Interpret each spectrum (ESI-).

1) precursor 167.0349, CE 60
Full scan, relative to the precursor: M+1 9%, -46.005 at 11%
+ up to 15%: 78.9591, 80.9634, 68.9958, 65.0397 [C5H5-], 98.9742, 93.0345 [C6H5O-], 67.0190 [C4H3O-], 96.9696, 152.0122, 68.9988, 81.0349, 112.9863 | ++ 15 to 50%: 121.0297 [C7H5O2-], 149.0246 [C8H5O3-], 167.0352 [C8H7O4- (precursor)], 108.0222 [C6H4O2-•] | +++ over 50%: 109.0296 [C6H5O2-], 137.0245 [C7H5O3-]
Interpretation: Composition C8H7O4-; not identified further. (p = 1.00). Retention time: 3.6 min.

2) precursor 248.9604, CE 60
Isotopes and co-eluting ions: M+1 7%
+ up to 15%: 220.9249, 180.9223, 176.9341, 159.9355, 208.0724, 96.9694, 185.8107, 159.9220, 233.8119, 124.8374, 136.9325, 58.9915, 66.9428, 65.9533 | ++ 15 to 50%: 174.9188, 154.9740 [C2F4NaO2-], 78.9592, 60.9872 | +++ over 50%: 68.9959 [CF3-], 192.9289, 112.9858 [C2F3O2-]
Interpretation: Composition C4F6NaO4-; not identified further. Another ion of the same compound would help confirm this. (p = 0.96). Retention time: 1.6 min.

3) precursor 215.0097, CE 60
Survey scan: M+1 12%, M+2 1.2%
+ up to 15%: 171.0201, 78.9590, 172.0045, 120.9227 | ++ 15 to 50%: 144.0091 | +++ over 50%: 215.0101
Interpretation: C10H3N2O4-; most likely C10H4N2O4 as [M-H]-. No structure assigned. (p = 0.99). Retention time: 0.2 min.
Chance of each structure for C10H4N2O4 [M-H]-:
- pyrrolo[3,4-f]isoindole-1,3,5,7-tetrone, O=c1[nH]c(=O)c2cc3c(=O)[nH]c(=O)c3cc12, p=0.49
- pyrrolo[3,4-e]isoindole-1,3,6,8-tetrone, O=c1[nH]c(=O)c2c1ccc1c(=O)[nH]c(=O)c12, p=0.11
- 3,5-diiminofuro[3,4-f][2]benzofuran-1,7-dione, N=c1oc(=O)c2cc3c(=O)oc(=N)c3cc12, p=0.04
- not listed, p=0.36

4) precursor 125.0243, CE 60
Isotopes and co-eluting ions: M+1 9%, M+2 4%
+ up to 15%: 69.0347 [C4H5O-], 97.0294 [C5H5O2-], 81.0345 [C5H5O-], 78.9591, 79.0191 [C5H3O-], 67.0190 [C4H3O-], 108.1265, 80.0966, 77.1126, 57.9114 | +++ over 50%: 125.0245 [C6H5O3- (precursor)]
Interpretation: Composition C6H5O3-; not identified further. Likely class: Phenols. (p = 1.00). Retention time: 0.8 min.

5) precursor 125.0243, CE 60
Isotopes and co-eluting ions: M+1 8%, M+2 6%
+ up to 15%: 69.0347 [C4H5O-], 97.0296 [C5H5O2-], 81.0347 [C5H5O-], 79.0190 [C5H3O-], 78.9590, 107.0138, 83.0140, 69.0378, 67.0190, 88.0618, 67.8921, 86.9785, 50.9301 | +++ over 50%: 125.0245 [C6H5O3- (precursor)]
Interpretation: C6H6O3, [M-H]-: Pyrogallol or an isomer (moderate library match). Oc1cccc(O)c1O Alternative with the same formula: 1,2,4-benzenetriol (Oc1ccc(O)c(O)c1). Retention time: 1.2 min.

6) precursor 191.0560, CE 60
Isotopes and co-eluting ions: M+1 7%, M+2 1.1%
+ up to 15%: 87.0089 [C3H3O3-], 102.9487, 59.0139 [C2H3O2- acetate or sugar cross-ring ion], 127.0401 [C6H7O3-], 71.0140 [C3H3O2-], 58.9588, 109.0295 [C6H5O2-], 111.0453 [C6H7O2-], 67.0189 [C4H3O-], 73.0293 [C3H5O2-], 81.0344 [C5H5O-], 173.0461 [C7H9O5-], 146.8985, 162.8937, 83.0504 [C5H7O-], 78.9589, 57.0345 [C3H5O-], 87.9253, 69.0345 [C4H5O-], 111.0091 | ++ 15 to 50%: 85.0296 [C4H5O2-], 93.0346 [C6H5O-] | +++ over 50%: 191.0564 [C7H11O6- (precursor)]
Interpretation: [M-H]-, C7H12O6, O=C(O)C1(O)CC(O)C(O)C(O)C1, Quinic acid [level 2]. Class: Organic oxygen compounds > Organooxygen compounds. Retention time: 0.2 min.

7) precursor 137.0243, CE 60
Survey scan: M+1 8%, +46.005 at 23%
+ up to 15%: 78.9591, 109.0295 [C6H5O2-], 99.9260, 108.8999, 108.0217, 65.0397 | +++ over 50%: 93.0346 [C6H5O-], 137.0245 [C7H5O3- (precursor)]
Interpretation: Composition C7H5O3-; not identified further. Likely class: Benzene and substituted derivatives. (p = 1.00). Retention time: 3.6 min.

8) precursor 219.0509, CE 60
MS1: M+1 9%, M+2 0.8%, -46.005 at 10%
+ up to 15%: 71.0141 [C3H3O2-] | ++ 15 to 50%: 80.9634, 99.9259, 67.0188 [C4H3O-], 219.0506 [C8H11O7- (precursor)], 116.9293, 98.9741 | +++ over 50%: 93.0345 [C6H5O-], 78.9591, 173.0461 [C7H9O5-]
Interpretation: Composition C8H11O7-; not identified further. Likely class: Organooxygen compounds. (p = 0.99). Retention time: 3.9 min.

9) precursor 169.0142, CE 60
+ up to 15%: 169.0147 [C7H5O5- (precursor)], 69.0346 [C4H5O-], 121.0296, 95.0136 [C5H3O2-], 112.9562, 93.0350, 97.0296, 69.0383 | ++ 15 to 50%: 125.0245 [C6H5O3-], 123.0089 | +++ over 50%: 124.0167 [C6H4O3-•]
Interpretation: Composition C7H5O5-; not identified further. (p = 1.00). Retention time: 1.2 min.

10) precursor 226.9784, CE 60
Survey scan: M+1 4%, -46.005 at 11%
+ up to 15%: 78.9591, 136.9322 | ++ 15 to 50%: 112.9857 [C2F3O2-] | +++ over 50%: 68.9958 [CF3-]
Interpretation: Composition C4HF6O4-; not identified further. Likely class: Carboxylic acids and derivatives. (p = 0.98). Retention time: 0.5 min.

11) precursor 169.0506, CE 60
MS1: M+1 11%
+ up to 15%: 121.0298 [C7H5O2-], 139.0403 [C7H7O3-], 97.0294 [C5H5O2-], 69.0346 [C4H5O-], 93.0345 [C6H5O-], 112.9566, 81.0349 | ++ 15 to 50%: 125.0246 [C6H5O3-], 123.0090, 169.0509 [C8H9O4- (precursor)] | +++ over 50%: 124.0167 [C6H4O3-•]
Interpretation: C8H9O4-; most likely C8H10O4 as [M-H]-. No structure assigned. (p = 0.98). Retention time: 1.3 min.

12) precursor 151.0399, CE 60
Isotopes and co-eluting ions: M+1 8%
+ up to 15%: 92.0268, 95.0500 [C6H7O-], 77.9020, 111.0655 | +++ over 50%: 151.0402 [C8H7O3- (precursor)], 123.0453 [C7H7O2-], 122.0376 [C7H6O2-•]
Interpretation: Composition C8H7O3-; not identified further. (p = 1.00). Retention time: 0.3 min.

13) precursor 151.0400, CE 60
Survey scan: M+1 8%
+ up to 15%: 105.0350 [C7H5O-], 95.0505 [C6H7O-], 106.9933, 108.0221, 136.9263, 120.1449, 89.0106, 87.9070, 66.9942, 50.9837 | ++ 15 to 50%: 122.0375 [C7H6O2-•] | +++ over 50%: 123.0453 [C7H7O2-], 151.0402 [C8H7O3- (precursor)]
Interpretation: Composition C8H7O3-; not identified further. (p = 1.00). Retention time: 0.9 min.

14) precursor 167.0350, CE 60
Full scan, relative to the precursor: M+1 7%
+ up to 15%: 78.9591, 68.9982 [C3HO2-], 80.9634, 65.0399 [C5H5-], 67.0189 [C4H3O-], 98.9740, 96.9696, 93.0345 | ++ 15 to 50%: 121.0297 [C7H5O2-], 149.0246 [C8H5O3-], 167.0350 [C8H7O4- (precursor)], 108.0219 [C6H4O2-•] | +++ over 50%: 109.0296 [C6H5O2-], 137.0245 [C7H5O3-]
Interpretation: Composition C8H7O4-; not identified further. (p = 1.00). Retention time: 1.4 min.

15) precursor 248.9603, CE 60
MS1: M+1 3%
+ up to 15%: 58.9914, 180.9223, 136.9324, 220.9242, 176.9342 | ++ 15 to 50%: 154.9740 [C2F4NaO2-], 192.9290, 78.9592, 60.9872, 174.9185 | +++ over 50%: 68.9958 [CF3-], 112.9857 [C2F3O2-]
Interpretation: Composition C4F6NaO4-; not identified further. Another ion of the same compound would help confirm this. (p = 0.96). Retention time: 2.9 min.

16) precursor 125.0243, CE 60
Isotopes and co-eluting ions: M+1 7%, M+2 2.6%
+ up to 15%: 69.0347 [C4H5O-], 97.0294 [C5H5O2-], 81.0345 [C5H5O-], 78.9590, 79.0190 [C5H3O-], 107.0138, 57.0131, 88.8771, 82.9057 | +++ over 50%: 125.0245 [C6H5O3- (precursor)]
Interpretation: [M-H]-, C6H6O3, Oc1cccc(O)c1O, Pyrogallol [level 2]. Belongs to Benzenoids / Phenols. Retention time: 0.1 min.

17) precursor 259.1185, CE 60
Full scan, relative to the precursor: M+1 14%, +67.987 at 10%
+ up to 15%: 241.1080 [C12H17O5-], 57.0345 [C3H5O-], 78.9591, 161.0976 [C11H13O-], 191.0568 [C7H11O6-], 101.0611 [C5H9O2-], 71.0501 [C4H7O-], 85.0297 [C4H5O2-], 83.0503 [C5H7O-], 197.1185 [C11H17O3-], 95.0501, 92.8922, 60.0717 | ++ 15 to 50%: 259.1190 [C12H19O6- (precursor)], 107.0503 [C7H7O-], 87.0451 [C4H7O2-] | +++ over 50%: 109.0659 [C7H9O-]
Interpretation: C12H19O6-; most likely C12H20O6 as [M-H]-. No structure assigned. (p = 0.87). Retention time: 4.1 min.

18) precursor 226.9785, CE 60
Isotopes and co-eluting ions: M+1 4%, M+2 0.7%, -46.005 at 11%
+ up to 15%: 78.9592, 136.9323 | ++ 15 to 50%: 112.9857 [C2F3O2-] | +++ over 50%: 68.9959 [CF3-]
Interpretation: Composition C4HF6O4-; not identified further. Likely class: Carboxylic acids and derivatives. (p = 0.98). Retention time: 1.6 min.

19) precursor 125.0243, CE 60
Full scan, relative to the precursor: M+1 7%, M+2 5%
+ up to 15%: 69.0347 [C4H5O-], 97.0295 [C5H5O2-], 81.0346 [C5H5O-], 79.0189 [C5H3O-], 78.9592, 116.1034, 54.0358, 56.9113 | +++ over 50%: 125.0245 [C6H5O3- (precursor)]
Interpretation: Composition C6H5O3-; not identified further. Likely class: Phenols. (p = 1.00). Retention time: 3.1 min.

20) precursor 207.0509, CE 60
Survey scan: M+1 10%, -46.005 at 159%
++ 15 to 50%: 71.0139 [C3H3O2-], 101.0246 [C4H5O3-], 87.9251, 131.0345 [C5H7O4-], 85.0296 [C4H5O2-], 178.9039, 89.0246 [C3H5O3-], 126.8735 | +++ over 50%: 161.0455 [C6H9O5-], 75.0032, 118.9930, 73.0295 [C3H5O2-], 78.9591, 162.9831, 59.0139 [C2H3O2-]
Interpretation: Composition C7H11O7-; not identified further. (p = 1.00). Retention time: 3.8 min.

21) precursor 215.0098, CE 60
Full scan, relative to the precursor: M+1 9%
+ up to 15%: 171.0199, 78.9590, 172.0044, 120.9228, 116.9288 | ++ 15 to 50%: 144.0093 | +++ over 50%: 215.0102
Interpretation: C10H3N2O4-; most likely C10H4N2O4 as [M-H]-. No structure assigned. (p = 0.99). Retention time: 1.3 min.
Chance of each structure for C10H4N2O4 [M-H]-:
- pyrrolo[3,4-f]isoindole-1,3,5,7-tetrone, O=c1[nH]c(=O)c2cc3c(=O)[nH]c(=O)c3cc12, p=0.49
- pyrrolo[3,4-e]isoindole-1,3,6,8-tetrone, O=c1[nH]c(=O)c2c1ccc1c(=O)[nH]c(=O)c12, p=0.11
- 3,5-diiminofuro[3,4-f][2]benzofuran-1,7-dione, N=c1oc(=O)c2cc3c(=O)oc(=N)c3cc12, p=0.04
- not listed, p=0.36

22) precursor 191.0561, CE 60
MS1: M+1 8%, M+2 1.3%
+ up to 15%: 87.0088 [C3H3O3-], 102.9488, 59.0139 [C2H3O2- acetate or sugar cross-ring ion], 127.0400 [C6H7O3-], 71.0139 [C3H3O2-], 109.0293 [C6H5O2-], 58.9589, 111.0452 [C6H7O2-], 83.0502 [C5H7O-], 69.0346 [C4H5O-], 67.0188 [C4H3O-], 73.0293 [C3H5O2-], 146.8985, 57.0345 [C3H5O-], 99.0452 [C5H7O2-], 81.0348 [C5H5O-], 173.0450 [C7H9O5-], 171.0299, 108.0218 | ++ 15 to 50%: 85.0296 [C4H5O2-], 93.0346 [C6H5O-] | +++ over 50%: 191.0564 [C7H11O6- (precursor)]
Interpretation: Putatively Quinic acid (C7H12O6, [M-H]-): O=C(O)C1(O)CC(O)C(O)C(O)C1 Regioisomers cannot be ruled out by MS2. Retention time: 0.6 min.

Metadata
Instrument: Thermo Q Exactive Orbitrap
Preparation in this study: Freeze-dried leaf powder extracted with cold 80% ethanol, sonicated, dried and reconstituted in 50% methanol; UHPLC BEH C18 with water/methanol 0.1% formic acid gradient, Q Exactive Orbitrap, positive and negative modes.
Sample: material: salicylic acid, abscisic acid, jasmonic acid, hydroxytyrosol mix; method: negative mode; run type: standard; chromatography: Reversed phase; ACQUITY UPLC BEH C18 (100 x 2.1mm,1.7um)
Title: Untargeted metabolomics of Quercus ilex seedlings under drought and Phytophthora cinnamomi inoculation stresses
